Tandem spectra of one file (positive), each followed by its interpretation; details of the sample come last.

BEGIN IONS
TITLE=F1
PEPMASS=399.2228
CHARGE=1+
73.0287 77 C3H5O2+
74.0700 3
89.0599 100 C4H9O2+
100.1116 5
117.0581 6
127.0889 3
133.0849 22 C6H13O3+
139.1100 3
177.1140 6
196.9895 4
209.1589 2
266.0768 3
322.0173 2
326.2606 5
340.2552 5
344.3122 2
363.9201 4
END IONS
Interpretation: C17H35O10+; most likely C17H34O10 as [M+H]+. No structure assigned. Estimated probability 0.90. RT = 8.3 min.
Candidates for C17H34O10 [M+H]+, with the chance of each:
  O=COCCOCCOCCOCCOCCOCCOCCOCCO (in silico) 0.17
  O=C(O)CCOCCOCCOCCOCCOCCOCCOCCO 0.15
  other 0.68

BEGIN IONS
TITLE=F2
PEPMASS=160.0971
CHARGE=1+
51.9394 22
54.9438 23
55.0552 14 C4H7+
56.8919 3
56.9627 8
57.0701 100 C4H9+
70.0017 12
70.9783 9
72.0817 35 C4H10N+ (C3H4O3 lost)
76.0387 78 C2H6NO2+ (C5H8O lost)
82.9564 3
85.0137 8
85.0653 62 C5H9O+ (C2H5NO2 lost)
85.0925 2
96.9344 7
110.0604 5 C6H8NO+ (CH6O2 lost)
110.0713 2
111.0421 4
127.8706 10
END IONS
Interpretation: C7H14NO3+; most likely C7H13NO3 as [M+H]+. No structure assigned. Estimated probability 0.94. RT = 5.8 min.
Candidates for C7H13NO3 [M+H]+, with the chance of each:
  Gly-C5:0, CCCCC(=O)NCC(=O)O 0.20
  Isovalerylglycine, CC(C)CC(=O)NCC(=O)O 0.08
  other 0.72

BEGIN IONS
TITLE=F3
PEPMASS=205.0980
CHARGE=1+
74.0230 2 C2H4NO2+
118.0660 10 C8H8N+ (C3H5NO2 lost)
130.0647 2 C9H8N+ (C2H5NO2 lost)
132.0791 10
143.0753 5
144.0817 15 C10H10N+ (CH3NO2 lost)
146.0609 99 C9H8NO+ (C2H5NO lost)
159.0929 8 C10H11N2+ (CH2O2 lost)
170.0594 5 C11H8NO+ (H2O + NH3 lost)
188.0713 100 C11H10NO2+ (NH3 lost)
205.0959 5 C11H13N2O2+ (precursor)
END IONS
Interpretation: Level 2: Tryptophan | C11H12N2O2 | [M+H]+ | c1cccc2c(CC(N)C(=O)O)c[nH]c12 The isomer O=C(O)CNCc1c[nH]c2ccccc12 fits about as well. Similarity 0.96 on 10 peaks. RT = 5.5 min

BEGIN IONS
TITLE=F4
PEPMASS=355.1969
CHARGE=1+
73.0284 86 C3H5O2+
73.0635 2
89.0600 100 C4H9O2+
90.0643 6
133.0871 27 C6H13O3+
177.1134 3
190.1392 4
194.8799 3
250.0953 3
272.8809 2
287.0710 3
295.3527 4
319.0615 3
323.0894 2
334.9327 4
END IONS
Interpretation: C15H31O9+; most likely C15H30O9 as [M+H]+. No structure assigned. Class: Carboxylic acids and derivatives. Estimated probability 0.96. RT = 7.8 min.
Candidates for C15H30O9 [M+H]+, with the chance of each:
  O=COCCOCCOCCOCCOCCOCCOCCO (in silico) 0.22
  other 0.78

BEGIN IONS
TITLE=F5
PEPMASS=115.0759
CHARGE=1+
55.0545 19 C4H7+ (C2H4O2 lost)
58.9547 3
68.9807 2
69.0701 100 C5H9+ (CH2O2 lost)
69.1014 2
73.0649 31 C4H9O+ (C2H2O lost)
97.0652 6 C6H9O+ (H2O lost)
115.0755 5 C6H11O2+ (precursor)
END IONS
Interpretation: C6H11O2+; most likely C6H10O2 as [M+H]+. No structure assigned. Estimated probability 0.94. RT = 6.1 min.
Candidates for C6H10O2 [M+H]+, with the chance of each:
  Caprolactone, O=C1CCCCCO1 0.38
  5-Hexanolide, CC1CCCC(=O)O1 0.07
  Gamma-Caprolactone, CCC1CCC(=O)O1 0.05
  other 0.50

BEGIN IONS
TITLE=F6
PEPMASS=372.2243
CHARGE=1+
73.0297 67 C3H5O2+
82.9455 4
87.0427 13 C4H7O2+
89.0596 71 C4H9O2+
117.0920 2
133.0869 100 C6H13O3+
139.0879 6
151.0943 4
158.0664 3
177.1151 6
178.9504 6
195.0329 4
195.1252 3
204.0978 4
205.1055 8
221.1009 4
221.1362 3
239.1508 7 C10H23O6+
282.8994 11
283.1705 6
286.8497 2
291.9093 8
294.0750 3
307.8195 4
307.9598 4
322.8696 3
325.6542 2
327.1991 16 C14H31O8+ (CH3NO lost)
331.7278 3
335.8553 3
354.8596 5
354.8850 4
END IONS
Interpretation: C15H34NO9+; most likely C15H30O9 as [M+NH4]+. No structure assigned. Estimated probability 0.95. RT = 7.8 min.
Candidates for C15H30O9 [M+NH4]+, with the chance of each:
  O=COCCOCCOCCOCCOCCOCCOCCO (in silico) 0.22
  O=C(O)CCOCCOCCOCCOCCOCCOCCO 0.05
  other 0.73

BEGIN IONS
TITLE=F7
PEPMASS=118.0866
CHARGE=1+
55.9351 2
58.0648 14 C3H8N+ (C2H4O2 lost)
58.9494 2
59.0731 41
68.9821 6
69.9542 2
72.0797 6 C4H10N+ (CH2O2 lost)
72.9349 6
73.0283 5 C3H5O2+ (C2H7N lost)
84.9585 18
85.9703 5
88.0044 6
89.9063 3
99.9359 4
100.9537 2
118.0859 100 C5H12NO2+ (precursor)
END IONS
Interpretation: The ion is C5H12NO2+. Class: Carboxylic acids and derivatives. Estimated probability 0.99. RT = 4.9 min

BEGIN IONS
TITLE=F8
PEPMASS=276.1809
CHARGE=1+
55.0527 9
60.0814 10 C3H10N+
67.0206 4
84.9593 3
85.0288 100 C4H5O2+
85.8835 3
103.0399 10 C4H7O3+
115.0747 5 C6H11O2+
145.0502 4 C6H9O4+
170.9261 3
199.0980 4 C10H15O4+ (C3H11NO lost)
208.9851 3
214.8599 3
217.1066 17 C10H17O5+ (C3H9N lost)
217.8343 13
226.9081 10
231.0539 3
276.1816 79 C13H26NO5+ (precursor)
END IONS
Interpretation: [M+H]+ of CAR 6:0;O, C13H25NO5 (rule-based lipid annotation). RT = 4.9 min

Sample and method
Sample origin: Mus musculus
Instrument: 6545 Q-TOF LC/MS
Run details: extract: chloroform-methanol-water (1:3:1); material: bronchoalveolar lavage fluid; latitude and longitude as deposited: 40.00 N, 83.02 W; treatment: ARDS, LPS; health: ARDS
Study: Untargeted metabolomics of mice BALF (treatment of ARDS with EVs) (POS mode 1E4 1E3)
